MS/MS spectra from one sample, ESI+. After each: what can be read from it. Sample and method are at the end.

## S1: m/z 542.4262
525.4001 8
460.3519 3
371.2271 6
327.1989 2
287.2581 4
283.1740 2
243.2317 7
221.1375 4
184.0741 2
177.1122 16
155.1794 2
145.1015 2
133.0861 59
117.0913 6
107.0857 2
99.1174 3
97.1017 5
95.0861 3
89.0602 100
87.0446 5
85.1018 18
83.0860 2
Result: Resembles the [M+NH4]+ spectrum of Polidocanol (CCCCCCCCCCCCOCCOCCOCCOCCOCCOCCOCCOCCOCCO, m/z 600.4681); the precursor differs by -C3H6O. Likely C27H56O9, observed as [M+NH4]+. The scaffold is a hypothesis. tR 635 s.

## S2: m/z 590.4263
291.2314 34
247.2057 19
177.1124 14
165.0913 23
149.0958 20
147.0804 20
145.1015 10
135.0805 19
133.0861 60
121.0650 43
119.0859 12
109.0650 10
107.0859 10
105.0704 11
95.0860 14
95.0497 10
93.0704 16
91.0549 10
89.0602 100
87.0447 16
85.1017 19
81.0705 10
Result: Composition C31H60NO9+; not identified further. Likely class: Phenol ethers. Estimated probability 1.00. tR 640 s.

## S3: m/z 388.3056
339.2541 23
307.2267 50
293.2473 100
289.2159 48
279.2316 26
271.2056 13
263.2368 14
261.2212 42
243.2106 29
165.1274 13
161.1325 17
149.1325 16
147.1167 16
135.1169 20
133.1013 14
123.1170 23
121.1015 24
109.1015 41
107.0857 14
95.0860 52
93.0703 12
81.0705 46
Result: Composition C21H42NO5+; not identified further. Estimated probability 1.00. tR 648 s.

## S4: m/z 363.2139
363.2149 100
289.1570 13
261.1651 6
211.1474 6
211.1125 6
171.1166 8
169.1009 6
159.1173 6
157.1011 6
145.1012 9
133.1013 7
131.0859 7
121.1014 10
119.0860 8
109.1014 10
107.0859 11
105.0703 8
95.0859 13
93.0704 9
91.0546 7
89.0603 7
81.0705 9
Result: Composition C19H32NaO5+; not identified further. This ion alone may not settle the call. Estimated probability 0.96. tR 635 s.

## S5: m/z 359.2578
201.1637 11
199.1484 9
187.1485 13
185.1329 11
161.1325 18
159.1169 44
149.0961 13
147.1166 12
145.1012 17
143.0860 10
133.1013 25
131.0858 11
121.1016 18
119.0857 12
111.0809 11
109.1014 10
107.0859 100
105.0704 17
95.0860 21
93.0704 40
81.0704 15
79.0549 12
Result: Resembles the [M+H]+ spectrum of Bufalin (CC12CCC(O)CC1CCC1C2CCC2(C)C(c3ccc(=O)oc3)CCC12O, m/z 387.2530); the precursor differs by -CO. That gives C23H34O3 ([M+H]+). The link is tentative. tR 656 s.

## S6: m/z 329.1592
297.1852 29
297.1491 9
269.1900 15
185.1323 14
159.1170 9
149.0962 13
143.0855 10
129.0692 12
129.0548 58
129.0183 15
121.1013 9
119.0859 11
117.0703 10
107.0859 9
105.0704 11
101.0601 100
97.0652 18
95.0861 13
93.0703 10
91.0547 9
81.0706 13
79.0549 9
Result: Composition C16H25O7+; not identified further. Estimated probability 0.97. tR 648 s.

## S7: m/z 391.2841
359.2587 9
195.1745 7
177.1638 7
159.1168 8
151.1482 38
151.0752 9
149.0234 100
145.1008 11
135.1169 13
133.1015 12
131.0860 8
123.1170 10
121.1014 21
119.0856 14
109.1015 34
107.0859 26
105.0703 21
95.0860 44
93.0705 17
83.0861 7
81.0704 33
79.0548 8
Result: Composition C24H39O4+; not identified further. Estimated probability 0.99. tR 647 s.

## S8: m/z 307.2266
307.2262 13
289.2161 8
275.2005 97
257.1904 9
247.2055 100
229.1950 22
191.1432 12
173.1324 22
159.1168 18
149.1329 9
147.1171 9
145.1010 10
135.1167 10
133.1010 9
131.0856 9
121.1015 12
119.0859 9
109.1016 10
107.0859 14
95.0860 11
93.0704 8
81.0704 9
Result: Level 3: related to the [M+H-2H2O]+ ion of Canangalia H, COC(=O)C=C(C)CCC1C(C)(O)CCC(O)C1(C)C, with +C3H6O (+58.0419 Da). That gives C19H31O3+. Treat the relationship as a lead only. tR 642 s.

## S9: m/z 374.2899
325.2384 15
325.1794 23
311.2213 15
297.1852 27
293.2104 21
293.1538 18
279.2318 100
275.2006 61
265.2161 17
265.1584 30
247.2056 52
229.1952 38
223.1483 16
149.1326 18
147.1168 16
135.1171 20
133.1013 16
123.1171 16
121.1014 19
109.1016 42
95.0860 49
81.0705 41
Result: Likely formula C20H36O5 ([M+NH4]+, ion C20H40NO5+). Estimated probability 0.97. tR 639 s.

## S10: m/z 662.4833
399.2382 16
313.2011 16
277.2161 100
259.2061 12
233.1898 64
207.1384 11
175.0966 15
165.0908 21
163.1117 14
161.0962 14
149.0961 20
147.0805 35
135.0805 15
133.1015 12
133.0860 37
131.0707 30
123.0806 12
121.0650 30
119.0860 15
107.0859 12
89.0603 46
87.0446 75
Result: Likely formula C35H64O10 ([M+NH4]+, ion C35H68NO10+). Estimated probability 0.93. tR 648 s.

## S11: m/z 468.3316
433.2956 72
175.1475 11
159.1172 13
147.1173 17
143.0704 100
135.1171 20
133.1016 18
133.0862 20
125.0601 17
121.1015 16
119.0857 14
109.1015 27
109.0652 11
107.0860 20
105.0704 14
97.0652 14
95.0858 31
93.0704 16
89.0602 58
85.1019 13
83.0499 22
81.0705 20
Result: Likely formula C26H42O6 ([M+NH4]+, ion C26H46NO6+). Estimated probability 0.96. tR 655 s.

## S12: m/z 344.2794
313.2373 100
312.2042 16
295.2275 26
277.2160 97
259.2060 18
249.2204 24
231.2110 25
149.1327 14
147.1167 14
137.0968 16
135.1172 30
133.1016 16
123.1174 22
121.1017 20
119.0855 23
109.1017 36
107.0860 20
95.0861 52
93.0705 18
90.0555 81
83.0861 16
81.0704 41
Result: Composition C19H38NO4+; not identified further. Estimated probability 1.00. tR 647 s.

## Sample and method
Source given for the study: environmental samples
Mass spectrometer: Q Exactive
Extract: solid-phase extraction, PPL cartridge
Material: seawater dissolved organic matter
Setting: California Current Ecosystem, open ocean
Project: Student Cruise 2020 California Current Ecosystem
Keywords: DOM, Ocean, CCE
MassIVE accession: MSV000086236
